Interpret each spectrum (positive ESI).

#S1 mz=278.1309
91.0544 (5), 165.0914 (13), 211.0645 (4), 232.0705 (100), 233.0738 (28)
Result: Unknown. Elutes at 157 s.

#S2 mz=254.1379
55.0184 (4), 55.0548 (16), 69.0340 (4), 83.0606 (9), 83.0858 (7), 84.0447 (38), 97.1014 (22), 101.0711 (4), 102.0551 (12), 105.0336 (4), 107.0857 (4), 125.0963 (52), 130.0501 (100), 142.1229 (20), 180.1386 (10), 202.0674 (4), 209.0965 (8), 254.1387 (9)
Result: Ion formula C13H20NO4+; adduct and structure open. Class: Carboxylic acids and derivatives. Elutes at 162 s.
Peak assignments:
  55.0548 = C4H7+
  69.0340 = C4H5O+
  83.0858 = C6H11+
  84.0447 = C4H6NO+
  97.1014 = C7H13+
  102.0551 = C4H8NO2+
  105.0336 = C7H5O+
  107.0857 = C8H11+
  125.0963 = C8H13O+
  130.0501 = C5H8NO3+
  142.1229 = C8H16NO+
  180.1386 = C11H18NO+ (loss of C2H2O3)
  254.1387 = precursor

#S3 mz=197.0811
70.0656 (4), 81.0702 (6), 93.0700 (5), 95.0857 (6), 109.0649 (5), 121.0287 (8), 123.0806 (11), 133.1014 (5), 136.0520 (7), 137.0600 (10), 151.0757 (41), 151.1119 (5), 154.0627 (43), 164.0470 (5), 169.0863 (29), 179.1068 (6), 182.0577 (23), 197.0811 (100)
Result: Ion formula C10H13O4+; adduct and structure open. Elutes at 167 s.
Peak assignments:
  81.0702 = C6H9+
  93.0700 = C7H9+
  95.0857 = C7H11+
  109.0649 = C7H9O+ (loss of C3H4O3)
  121.0287 = C7H5O2+ (loss of C3H8O2)
  123.0806 = C8H11O+ (loss of C2H2O3)
  136.0520 = C8H8O2+•
  137.0600 = C8H9O2+ (loss of C2H4O2)
  151.0757 = C9H11O2+ (loss of CH2O2)
  154.0627 = C8H10O3+•
  164.0470 = C9H8O3+•
  169.0863 = C9H13O3+ (loss of CO)
  182.0577 = C9H10O4+•
  197.0811 = precursor

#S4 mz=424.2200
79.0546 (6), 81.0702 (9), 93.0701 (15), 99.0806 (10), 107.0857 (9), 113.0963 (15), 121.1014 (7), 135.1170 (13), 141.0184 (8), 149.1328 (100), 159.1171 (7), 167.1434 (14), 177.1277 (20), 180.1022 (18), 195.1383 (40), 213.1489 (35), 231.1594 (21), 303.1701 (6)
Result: Ion C18H34NO10+, likely [M+NH4]+ of C18H30O10; structure open. Elutes at 167 s.
Peak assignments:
  79.0546 = C6H7+
  81.0702 = C6H9+
  93.0701 = C7H9+
  99.0806 = C6H11O+
  107.0857 = C8H11+
  113.0963 = C7H13O+
  121.1014 = C9H13+
  135.1170 = C10H15+
  141.0184 = C6H5O4+
  149.1328 = C11H17+
  159.1171 = C12H15+
  167.1434 = C11H19O+
  177.1277 = C12H17O+
  180.1022 = C10H14NO2+
  195.1383 = C12H19O2+
  213.1489 = C12H21O3+
  231.1594 = C12H23O4+

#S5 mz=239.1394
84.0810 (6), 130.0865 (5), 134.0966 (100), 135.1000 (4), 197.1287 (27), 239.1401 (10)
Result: Ion C12H19N2O3+, likely [M+H]+ of C12H18N2O3; structure open. Class: Carboxylic acids and derivatives. Elutes at 159 s.
Chance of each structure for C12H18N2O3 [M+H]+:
  CC(=O)NC(CCCCn1cccc1)C(=O)O (in silico), p=13%
  CC(=O)c1cccn1CCCCC(N)C(=O)O (in silico), p=6%
  other, p=81%
Peak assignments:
  84.0810 = C5H10N+
  130.0865 = C6H12NO2+
  134.0966 = C9H12N+
  197.1287 = C10H17N2O2+ (loss of C2H2O)
  239.1401 = precursor

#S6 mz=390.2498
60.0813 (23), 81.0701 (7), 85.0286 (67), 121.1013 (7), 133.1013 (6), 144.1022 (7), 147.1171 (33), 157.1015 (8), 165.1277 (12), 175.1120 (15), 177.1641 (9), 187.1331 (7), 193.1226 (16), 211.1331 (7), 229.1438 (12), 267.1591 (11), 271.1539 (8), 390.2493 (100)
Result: Ion C19H36NO7+, likely [M+H]+ of C19H35NO7; structure open. Elutes at 156 s.
Peak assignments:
  60.0813 = C3H10N+
  81.0701 = C6H9+
  85.0286 = C4H5O2+
  121.1013 = C9H13+
  133.1013 = C10H13+
  144.1022 = C7H14NO2+
  147.1171 = C11H15+
  157.1015 = C12H13+
  165.1277 = C11H17O+
  175.1120 = C12H15O+
  177.1641 = C13H21+
  187.1331 = C10H19O3+
  193.1226 = C12H17O2+
  211.1331 = C12H19O3+
  229.1438 = C12H21O4+
  271.1539 = C14H23O5+
  390.2493 = precursor

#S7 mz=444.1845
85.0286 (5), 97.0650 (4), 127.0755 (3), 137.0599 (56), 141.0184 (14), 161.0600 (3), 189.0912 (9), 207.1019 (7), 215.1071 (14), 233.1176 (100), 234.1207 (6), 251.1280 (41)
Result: Ion C20H30NO10+, likely [M+NH4]+ of C20H26O10; structure open. Elutes at 163 s.
Chance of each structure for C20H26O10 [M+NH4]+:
  delta-CEHC glucuronide, Cc1cc(OC2OC(C(=O)O)C(O)C(O)C2O)cc2c1OC(C)(CCC(=O)O)CC2, p=14%
  other, p=86%
Peak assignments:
  85.0286 = C4H5O2+
  97.0650 = C6H9O+
  137.0599 = C8H9O2+
  141.0184 = C6H5O4+
  189.0912 = C12H13O2+
  207.1019 = C12H15O3+
  215.1071 = C14H15O2+
  233.1176 = C14H17O3+
  251.1280 = C14H19O4+

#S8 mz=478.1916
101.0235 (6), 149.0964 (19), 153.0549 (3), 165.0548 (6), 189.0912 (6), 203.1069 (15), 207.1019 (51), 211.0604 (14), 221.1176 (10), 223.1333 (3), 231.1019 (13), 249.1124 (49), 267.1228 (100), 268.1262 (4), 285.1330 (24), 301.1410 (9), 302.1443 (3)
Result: Ion C20H32NO12+, likely [M+NH4]+ of C20H28O12; structure open. Elutes at 156 s.
Peak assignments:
  101.0235 = C4H5O3+
  149.0964 = C10H13O+
  165.0548 = C9H9O3+
  189.0912 = C12H13O2+
  203.1069 = C13H15O2+
  207.1019 = C12H15O3+
  211.0604 = C10H11O5+
  221.1176 = C13H17O3+
  231.1019 = C14H15O3+
  249.1124 = C14H17O4+
  267.1228 = C14H19O5+
  285.1330 = C14H21O6+

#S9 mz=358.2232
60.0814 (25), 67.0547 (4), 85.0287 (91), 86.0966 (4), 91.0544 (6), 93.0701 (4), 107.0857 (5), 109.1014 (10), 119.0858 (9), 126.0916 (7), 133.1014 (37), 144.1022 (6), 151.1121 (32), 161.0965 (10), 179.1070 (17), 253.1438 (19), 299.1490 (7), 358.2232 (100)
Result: CAR 11:2;O2, C18H31NO6, [M+H]+; acylcarnitine by its class-specific fragments. The places of the oxygens and of any double bond are not determined. Elutes at 164 s.
Peak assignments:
  60.0814 = C3H10N+
  67.0547 = C5H7+
  85.0287 = C4H5O2+
  86.0966 = C5H12N+
  91.0544 = C7H7+
  93.0701 = C7H9+
  107.0857 = C8H11+
  109.1014 = C8H13+
  119.0858 = C9H11+
  126.0916 = C7H12NO+
  133.1014 = C10H13+
  144.1022 = C7H14NO2+
  151.1121 = C10H15O+
  161.0965 = C11H13O+
  179.1070 = C11H15O2+
  253.1438 = C14H21O4+
  299.1490 = C15H23O6+ (loss of C3H9N)
  358.2232 = precursor

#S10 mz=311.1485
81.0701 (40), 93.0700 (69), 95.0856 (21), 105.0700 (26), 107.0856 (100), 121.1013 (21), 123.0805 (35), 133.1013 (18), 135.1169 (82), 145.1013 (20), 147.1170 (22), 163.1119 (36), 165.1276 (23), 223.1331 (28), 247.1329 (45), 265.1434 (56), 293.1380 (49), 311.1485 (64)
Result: Ion formula C16H23O6+; adduct and structure open. Elutes at 161 s.
Peak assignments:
  81.0701 = C6H9+
  93.0700 = C7H9+
  95.0856 = C7H11+
  105.0700 = C8H9+
  107.0856 = C8H11+
  121.1013 = C9H13+
  123.0805 = C8H11O+
  133.1013 = C10H13+
  135.1169 = C10H15+
  145.1013 = C11H13+
  147.1170 = C11H15+
  163.1119 = C11H15O+
  165.1276 = C11H17O+
  223.1331 = C13H19O3+ (loss of C3H4O3)
  247.1329 = C15H19O3+ (loss of CH2O2 + H2O)
  265.1434 = C15H21O4+ (loss of CH2O2)
  293.1380 = C16H21O5+ (loss of H2O)
  311.1485 = precursor

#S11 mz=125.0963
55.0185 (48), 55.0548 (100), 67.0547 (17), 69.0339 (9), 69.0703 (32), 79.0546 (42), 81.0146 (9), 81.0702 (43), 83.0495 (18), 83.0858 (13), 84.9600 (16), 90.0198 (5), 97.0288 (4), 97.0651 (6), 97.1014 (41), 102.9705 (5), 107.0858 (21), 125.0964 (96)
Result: Ion formula C8H13O+; adduct and structure open. Elutes at 167 s.
Peak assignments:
  55.0185 = C3H3O+ (loss of C5H10)
  55.0548 = C4H7+ (loss of C4H6O)
  67.0547 = C5H7+ (loss of C3H6O)
  69.0339 = C4H5O+ (loss of C4H8)
  69.0703 = C5H9+ (loss of C3H4O)
  79.0546 = C6H7+ (loss of C2H6O)
  81.0702 = C6H9+ (loss of C2H4O)
  83.0495 = C5H7O+ (loss of C3H6)
  83.0858 = C6H11+ (loss of C2H2O)
  97.0651 = C6H9O+ (loss of C2H4)
  97.1014 = C7H13+ (loss of CO)
  107.0858 = C8H11+ (loss of H2O)
  125.0964 = precursor

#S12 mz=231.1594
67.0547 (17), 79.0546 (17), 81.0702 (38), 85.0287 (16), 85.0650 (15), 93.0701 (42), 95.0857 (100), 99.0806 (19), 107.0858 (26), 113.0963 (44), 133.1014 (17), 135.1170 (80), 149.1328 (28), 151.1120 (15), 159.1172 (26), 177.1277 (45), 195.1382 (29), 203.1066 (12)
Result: Ion C12H23O4+, likely [M+H]+ of C12H22O4; structure open. Elutes at 160 s.
Peak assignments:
  67.0547 = C5H7+
  79.0546 = C6H7+
  81.0702 = C6H9+
  85.0287 = C4H5O2+
  85.0650 = C5H9O+
  93.0701 = C7H9+
  95.0857 = C7H11+
  99.0806 = C6H11O+
  107.0858 = C8H11+
  113.0963 = C7H13O+
  133.1014 = C10H13+ (loss of C2H10O4)
  135.1170 = C10H15+ (loss of C2H8O4)
  149.1328 = C11H17+ (loss of CH6O4)
  151.1120 = C10H15O+ (loss of C2H8O3)
  159.1172 = C12H15+ (loss of H8O4)
  177.1277 = C12H17O+ (loss of 3 H2O)
  195.1382 = C12H19O2+ (loss of 2 H2O)

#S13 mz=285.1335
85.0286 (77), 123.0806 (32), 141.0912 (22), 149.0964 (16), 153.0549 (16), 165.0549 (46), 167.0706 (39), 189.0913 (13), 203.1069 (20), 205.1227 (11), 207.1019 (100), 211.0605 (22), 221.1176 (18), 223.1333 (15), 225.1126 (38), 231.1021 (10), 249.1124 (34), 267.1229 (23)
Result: Ion C14H21O6+, likely [M+H]+ of C14H20O6; structure open. Elutes at 161 s.
Chance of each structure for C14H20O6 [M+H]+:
  Cc1c(CCCC(C)O)oc(CCC(=O)O)c1C(=O)O, p=21%
  other, p=79%
Peak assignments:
  85.0286 = C4H5O2+
  123.0806 = C8H11O+
  141.0912 = C8H13O2+
  149.0964 = C10H13O+
  153.0549 = C8H9O3+
  165.0549 = C9H9O3+
  167.0706 = C9H11O3+
  189.0913 = C12H13O2+ (loss of C2H8O4)
  203.1069 = C13H15O2+ (loss of CH6O4)
  205.1227 = C13H17O2+ (loss of CH4O4)
  207.1019 = C12H15O3+ (loss of C2H6O3)
  211.0605 = C10H11O5+ (loss of C4H10O)
  221.1176 = C13H17O3+ (loss of CH2O2 + H2O)
  223.1333 = C13H19O3+ (loss of CH2O3)
  225.1126 = C12H17O4+ (loss of C2H4O2)
  231.1021 = C14H15O3+ (loss of 3 H2O)
  249.1124 = C14H17O4+ (loss of 2 H2O)
  267.1229 = C14H19O5+ (loss of H2O)

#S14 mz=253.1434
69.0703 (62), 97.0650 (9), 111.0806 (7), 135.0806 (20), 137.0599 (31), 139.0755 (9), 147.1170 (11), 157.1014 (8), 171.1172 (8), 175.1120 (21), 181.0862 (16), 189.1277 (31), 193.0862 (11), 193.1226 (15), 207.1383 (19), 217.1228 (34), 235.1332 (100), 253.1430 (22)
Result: Level 3: related to the [M+H]+ ion of 9a-hydroxy-3,4a,5-trimethyl-5,6,7,8,8a,9-hexahydro-4H-benzo[f][1]benzofuran-2-one, CC1=C2CC3(C)C(C)CCCC3CC2(O)OC1=O, with +O -CH2 (+1.9793 Da). Likely C14H20O4, observed as [M+H]+. The scaffold is a hypothesis. Elutes at 168 s.
Peak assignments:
  69.0703 = C5H9+
  97.0650 = C6H9O+
  111.0806 = C7H11O+
  135.0806 = C9H11O+
  137.0599 = C8H9O2+
  139.0755 = C8H11O2+
  147.1170 = C11H15+
  157.1014 = C12H13+ (loss of C2H8O4)
  189.1277 = C13H17O+ (loss of CH2O2 + H2O)
  193.0862 = C11H13O3+ (loss of C3H8O)
  207.1383 = C13H19O2+ (loss of CH2O2)
  217.1228 = C14H17O2+ (loss of 2 H2O)
  235.1332 = C14H19O3+ (loss of H2O)
  253.1430 = precursor

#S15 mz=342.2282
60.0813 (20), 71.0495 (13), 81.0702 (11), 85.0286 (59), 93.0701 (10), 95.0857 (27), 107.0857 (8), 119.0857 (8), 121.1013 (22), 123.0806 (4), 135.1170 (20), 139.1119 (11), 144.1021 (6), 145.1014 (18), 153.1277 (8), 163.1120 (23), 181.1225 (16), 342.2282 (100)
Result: Fragments are those of a acylcarnitine. Mass fits CAR 11:2;O, C18H31NO5, as [M+H]+. Only the carbons, unsaturation and extra oxygens of the chain are known. Elutes at 158 s.
Peak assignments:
  60.0813 = C3H10N+
  71.0495 = C4H7O+
  81.0702 = C6H9+
  85.0286 = C4H5O2+
  93.0701 = C7H9+
  95.0857 = C7H11+
  107.0857 = C8H11+
  119.0857 = C9H11+
  121.1013 = C9H13+
  123.0806 = C8H11O+
  135.1170 = C10H15+
  139.1119 = C9H15O+
  144.1021 = C7H14NO2+
  145.1014 = C11H13+
  153.1277 = C10H17O+
  163.1120 = C11H15O+
  181.1225 = C11H17O2+
  342.2282 = precursor

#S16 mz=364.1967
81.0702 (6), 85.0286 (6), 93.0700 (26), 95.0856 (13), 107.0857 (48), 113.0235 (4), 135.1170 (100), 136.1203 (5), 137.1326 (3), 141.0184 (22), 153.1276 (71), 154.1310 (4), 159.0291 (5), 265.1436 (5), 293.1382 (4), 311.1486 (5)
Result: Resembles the [M+NH4]+ spectrum of 2-(hydroxymethyl)-6-(6-hydroxy-6-methyl-3-propan-2-ylcyclohex-3-en-1-yl)oxyoxane-3,4,5-triol (CC(C)C1=CCC(C)(O)C(OC2OC(CO)C(O)C(O)C2O)C1, m/z 350.2173); the precursor differs by +O -H2. Likely C16H26O8, observed as [M+NH4]+. Suggests CH2 oxidized to a carbonyl. The formula is firmer than the structure. Elutes at 162 s.
Peak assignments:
  81.0702 = C6H9+
  85.0286 = C4H5O2+
  93.0700 = C7H9+
  95.0856 = C7H11+
  107.0857 = C8H11+
  135.1170 = C10H15+
  141.0184 = C6H5O4+
  153.1276 = C10H17O+
  159.0291 = C6H7O5+

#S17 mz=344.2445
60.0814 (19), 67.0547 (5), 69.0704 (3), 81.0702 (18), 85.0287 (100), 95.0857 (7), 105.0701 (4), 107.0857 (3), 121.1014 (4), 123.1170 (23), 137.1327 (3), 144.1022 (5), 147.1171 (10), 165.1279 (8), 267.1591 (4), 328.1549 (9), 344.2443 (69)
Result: Level 3: CAR 11:1;O | C18H33NO5 | [M+H]+. Elutes at 166 s.
Peak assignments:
  60.0814 = C3H10N+
  67.0547 = C5H7+
  81.0702 = C6H9+
  85.0287 = C4H5O2+
  95.0857 = C7H11+
  121.1014 = C9H13+
  123.1170 = C9H15+
  144.1022 = C7H14NO2+
  147.1171 = C11H15+
  165.1279 = C11H17O+
  267.1591 = C15H23O4+ (loss of C3H11NO)
  344.2443 = precursor

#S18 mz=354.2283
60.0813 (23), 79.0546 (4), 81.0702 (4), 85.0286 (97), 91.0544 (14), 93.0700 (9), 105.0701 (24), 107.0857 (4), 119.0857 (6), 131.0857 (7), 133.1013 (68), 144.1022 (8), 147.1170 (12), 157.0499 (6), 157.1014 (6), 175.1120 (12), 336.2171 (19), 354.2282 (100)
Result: [M+H]+ of CAR 12:3;O, C19H31NO5 (rule-based lipid annotation). Elutes at 163 s.
Peak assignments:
  60.0813 = C3H10N+
  85.0286 = C4H5O2+
  91.0544 = C7H7+
  93.0700 = C7H9+
  105.0701 = C8H9+
  107.0857 = C8H11+
  119.0857 = C9H11+
  131.0857 = C10H11+
  133.1013 = C10H13+
  144.1022 = C7H14NO2+
  147.1170 = C11H15+
  157.0499 = C7H9O4+
  157.1014 = C12H13+
  175.1120 = C12H15O+
  336.2171 = C19H30NO4+ (loss of H2O)
  354.2282 = precursor

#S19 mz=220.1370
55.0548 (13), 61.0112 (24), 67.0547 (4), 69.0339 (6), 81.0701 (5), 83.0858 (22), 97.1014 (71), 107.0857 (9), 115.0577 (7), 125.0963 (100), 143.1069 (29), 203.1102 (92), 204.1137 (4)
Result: Ion formula C10H22NO2S+; adduct and structure open. Class: Lactones. Elutes at 168 s.
Peak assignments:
  55.0548 = C4H7+
  61.0112 = C2H5S+
  67.0547 = C5H7+
  69.0339 = C4H5O+
  81.0701 = C6H9+
  83.0858 = C6H11+
  97.1014 = C7H13+
  107.0857 = C8H11+
  115.0577 = C6H11S+
  125.0963 = C8H13O+ (loss of C2H9NOS)
  143.1069 = C8H15O2+ (loss of C2H7NS)
  203.1102 = C10H19O2S+ (loss of NH3)

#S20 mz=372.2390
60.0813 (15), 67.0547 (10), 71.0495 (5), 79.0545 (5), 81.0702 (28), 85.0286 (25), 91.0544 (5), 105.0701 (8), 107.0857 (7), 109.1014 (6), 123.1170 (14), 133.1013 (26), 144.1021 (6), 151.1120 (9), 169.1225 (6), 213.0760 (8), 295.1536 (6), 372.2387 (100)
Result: Level 3: CAR 12:2;O2 | C19H33NO6 | [M+H]+. Elutes at 159 s.
Peak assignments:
  60.0813 = C3H10N+
  67.0547 = C5H7+
  71.0495 = C4H7O+
  79.0545 = C6H7+
  81.0702 = C6H9+
  85.0286 = C4H5O2+
  91.0544 = C7H7+
  105.0701 = C8H9+
  107.0857 = C8H11+
  109.1014 = C8H13+
  123.1170 = C9H15+
  133.1013 = C10H13+
  144.1021 = C7H14NO2+
  151.1120 = C10H15O+
  169.1225 = C10H17O2+
  213.0760 = C10H13O5+
  295.1536 = C16H23O5+ (loss of C3H11NO)
  372.2387 = precursor

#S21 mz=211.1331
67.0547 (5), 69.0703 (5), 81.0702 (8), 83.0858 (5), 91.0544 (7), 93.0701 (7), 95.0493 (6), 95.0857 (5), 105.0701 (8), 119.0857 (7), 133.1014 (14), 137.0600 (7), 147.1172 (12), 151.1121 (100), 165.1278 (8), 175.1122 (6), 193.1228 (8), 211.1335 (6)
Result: Tentative: Jasmonic acid (C12H18O3, [M+H]+), O=C(O)CC1CCC(=O)C1CC=CCC, or a close isomer. Class: Fatty Acyls. Elutes at 166 s.
Peak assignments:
  67.0547 = C5H7+
  69.0703 = C5H9+
  81.0702 = C6H9+
  83.0858 = C6H11+
  91.0544 = C7H7+
  93.0701 = C7H9+
  95.0493 = C6H7O+
  95.0857 = C7H11+
  105.0701 = C8H9+
  119.0857 = C9H11+ (loss of C3H8O3)
  133.1014 = C10H13+ (loss of C2H6O3)
  137.0600 = C8H9O2+ (loss of C4H10O)
  147.1172 = C11H15+ (loss of CH2O2 + H2O)
  151.1121 = C10H15O+ (loss of C2H4O2)
  165.1278 = C11H17O+ (loss of CH2O2)
  175.1122 = C12H15O+ (loss of 2 H2O)
  193.1228 = C12H17O2+ (loss of H2O)
  211.1335 = precursor

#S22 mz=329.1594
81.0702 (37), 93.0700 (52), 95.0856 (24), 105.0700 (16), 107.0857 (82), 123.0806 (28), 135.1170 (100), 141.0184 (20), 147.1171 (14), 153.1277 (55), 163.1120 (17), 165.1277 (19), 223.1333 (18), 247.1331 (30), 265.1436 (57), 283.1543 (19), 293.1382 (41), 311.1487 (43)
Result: Ion formula C16H25O7+; adduct and structure open. Elutes at 162 s.
Peak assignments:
  81.0702 = C6H9+
  93.0700 = C7H9+
  95.0856 = C7H11+
  105.0700 = C8H9+
  107.0857 = C8H11+
  123.0806 = C8H11O+
  135.1170 = C10H15+
  141.0184 = C6H5O4+
  147.1171 = C11H15+
  153.1277 = C10H17O+
  163.1120 = C11H15O+
  165.1277 = C11H17O+
  223.1333 = C13H19O3+
  247.1331 = C15H19O3+ (loss of CH6O4)
  265.1436 = C15H21O4+ (loss of CH2O2 + H2O)
  283.1543 = C15H23O5+ (loss of CH2O2)
  293.1382 = C16H21O5+ (loss of 2 H2O)
  311.1487 = C16H23O6+ (loss of H2O)

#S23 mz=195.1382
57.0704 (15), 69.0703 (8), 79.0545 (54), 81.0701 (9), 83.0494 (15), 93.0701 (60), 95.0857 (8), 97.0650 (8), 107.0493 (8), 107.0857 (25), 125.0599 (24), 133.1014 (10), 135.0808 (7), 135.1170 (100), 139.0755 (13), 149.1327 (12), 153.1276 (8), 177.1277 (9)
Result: Ion formula C12H19O2+; adduct and structure open. Elutes at 168 s.
Peak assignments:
  57.0704 = C4H9+
  69.0703 = C5H9+
  79.0545 = C6H7+
  81.0701 = C6H9+
  83.0494 = C5H7O+
  93.0701 = C7H9+
  95.0857 = C7H11+
  97.0650 = C6H9O+ (loss of C6H10O)
  107.0493 = C7H7O+ (loss of C5H12O)
  107.0857 = C8H11+ (loss of C4H8O2)
  125.0599 = C7H9O2+ (loss of C5H10)
  133.1014 = C10H13+ (loss of C2H6O2)
  135.0808 = C9H11O+ (loss of C3H8O)
  135.1170 = C10H15+ (loss of C2H4O2)
  139.0755 = C8H11O2+ (loss of C4H8)
  149.1327 = C11H17+ (loss of CH2O2)
  153.1276 = C10H17O+ (loss of C2H2O)
  177.1277 = C12H17O+ (loss of H2O)

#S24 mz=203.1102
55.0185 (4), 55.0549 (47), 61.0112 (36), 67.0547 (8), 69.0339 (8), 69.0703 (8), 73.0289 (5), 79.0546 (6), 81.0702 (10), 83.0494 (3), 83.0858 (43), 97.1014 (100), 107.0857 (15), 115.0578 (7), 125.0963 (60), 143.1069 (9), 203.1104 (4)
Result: Ion formula C10H19O2S+; adduct and structure open. Elutes at 168 s.
Peak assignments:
  55.0185 = C3H3O+
  55.0549 = C4H7+
  61.0112 = C2H5S+
  67.0547 = C5H7+
  69.0339 = C4H5O+
  69.0703 = C5H9+
  73.0289 = C3H5O2+
  79.0546 = C6H7+
  81.0702 = C6H9+
  83.0858 = C6H11+
  97.1014 = C7H13+
  107.0857 = C8H11+ (loss of C2H8O2S)
  115.0578 = C6H11S+ (loss of C4H8O2)
  125.0963 = C8H13O+ (loss of C2H6OS)
  143.1069 = C8H15O2+ (loss of C2H4S)
  203.1104 = precursor

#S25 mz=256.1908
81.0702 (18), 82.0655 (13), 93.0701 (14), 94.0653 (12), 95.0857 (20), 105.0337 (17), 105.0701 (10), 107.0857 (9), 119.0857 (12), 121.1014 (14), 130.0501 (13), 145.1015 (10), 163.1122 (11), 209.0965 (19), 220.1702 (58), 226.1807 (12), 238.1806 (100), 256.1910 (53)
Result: Ion formula C14H26NO3+; adduct and structure open. Elutes at 161 s.
Peak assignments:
  81.0702 = C6H9+
  82.0655 = C5H8N+
  93.0701 = C7H9+
  94.0653 = C6H8N+
  95.0857 = C7H11+
  105.0337 = C7H5O+
  105.0701 = C8H9+
  107.0857 = C8H11+
  119.0857 = C9H11+
  121.1014 = C9H13+
  130.0501 = C5H8NO3+
  145.1015 = C11H13+
  163.1122 = C11H15O+ (loss of C3H11NO2)
  220.1702 = C14H22NO+ (loss of 2 H2O)
  226.1807 = C13H24NO2+ (loss of CH2O)
  238.1806 = C14H24NO2+ (loss of H2O)
  256.1910 = precursor

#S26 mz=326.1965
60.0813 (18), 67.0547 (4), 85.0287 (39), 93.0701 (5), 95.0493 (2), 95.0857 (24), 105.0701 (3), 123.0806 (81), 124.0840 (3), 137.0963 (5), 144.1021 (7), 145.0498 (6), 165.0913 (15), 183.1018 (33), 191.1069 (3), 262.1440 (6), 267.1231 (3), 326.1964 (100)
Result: acylcarnitine; CAR 10:3;O; C17H27NO5; [M+H]+. Elutes at 163 s.
Peak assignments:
  60.0813 = C3H10N+
  67.0547 = C5H7+
  85.0287 = C4H5O2+
  93.0701 = C7H9+
  95.0857 = C7H11+
  123.0806 = C8H11O+
  137.0963 = C9H13O+
  144.1021 = C7H14NO2+
  145.0498 = C6H9O4+
  165.0913 = C10H13O2+
  183.1018 = C10H15O3+
  262.1440 = C15H20NO3+ (loss of C2H8O2)
  326.1964 = precursor

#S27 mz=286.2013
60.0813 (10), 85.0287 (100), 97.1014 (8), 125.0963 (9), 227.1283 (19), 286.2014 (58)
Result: Ion formula C15H28NO4+; adduct and structure open. Class: Fatty Acyls. Elutes at 168 s.
Peak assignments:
  60.0813 = C3H10N+
  85.0287 = C4H5O2+
  97.1014 = C7H13+
  125.0963 = C8H13O+
  227.1283 = C12H19O4+ (loss of C3H9N)
  286.2014 = precursor

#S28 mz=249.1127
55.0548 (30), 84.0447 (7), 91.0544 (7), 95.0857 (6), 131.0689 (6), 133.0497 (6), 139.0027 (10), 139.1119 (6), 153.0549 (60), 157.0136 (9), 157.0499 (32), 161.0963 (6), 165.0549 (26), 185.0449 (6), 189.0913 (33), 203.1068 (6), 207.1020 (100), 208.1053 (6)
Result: Ion formula C14H17O4+; adduct and structure open. Elutes at 161 s.
Peak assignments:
  55.0548 = C4H7+
  91.0544 = C7H7+
  95.0857 = C7H11+
  133.0497 = C5H9O4+
  153.0549 = C8H9O3+ (loss of C6H8O)
  157.0499 = C7H9O4+ (loss of C7H8)
  161.0963 = C11H13O+ (loss of C3H4O3)
  165.0549 = C9H9O3+ (loss of C5H8O)
  189.0913 = C12H13O2+ (loss of C2H4O2)
  203.1068 = C13H15O2+ (loss of CH2O2)
  207.1020 = C12H15O3+ (loss of C2H2O)

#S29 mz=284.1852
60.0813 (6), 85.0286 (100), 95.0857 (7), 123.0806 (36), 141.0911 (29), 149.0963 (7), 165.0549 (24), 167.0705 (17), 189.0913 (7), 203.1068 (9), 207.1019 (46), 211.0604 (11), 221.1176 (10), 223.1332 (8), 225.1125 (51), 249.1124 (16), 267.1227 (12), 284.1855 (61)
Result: Level 3: CAR 8:2 | C15H25NO4 | [M+H]+. The chain is known only by its carbons and double bonds. Elutes at 160 s.
Peak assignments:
  60.0813 = C3H10N+
  85.0286 = C4H5O2+
  95.0857 = C7H11+
  123.0806 = C8H11O+
  141.0911 = C8H13O2+
  149.0963 = C10H13O+
  167.0705 = C9H11O3+
  189.0913 = C12H13O2+ (loss of C3H13NO2)
  203.1068 = C13H15O2+ (loss of C2H11NO2)
  207.1019 = C12H15O3+ (loss of C3H11NO)
  221.1176 = C13H17O3+ (loss of C2H9NO)
  223.1332 = C13H19O3+ (loss of C2H7NO)
  225.1125 = C12H17O4+ (loss of C3H9N)
  284.1855 = precursor

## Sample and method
Organism: Homo sapiens
Acquired on: Q Exactive
Study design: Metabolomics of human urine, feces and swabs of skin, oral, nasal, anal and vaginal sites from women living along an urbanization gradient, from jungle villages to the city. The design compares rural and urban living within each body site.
This injection: extract: methanol; clinical group: healthy; material: urine; method: C18 positive ESI, Q Exactive
Project: Amerindians UrbanizationGradient
Accession: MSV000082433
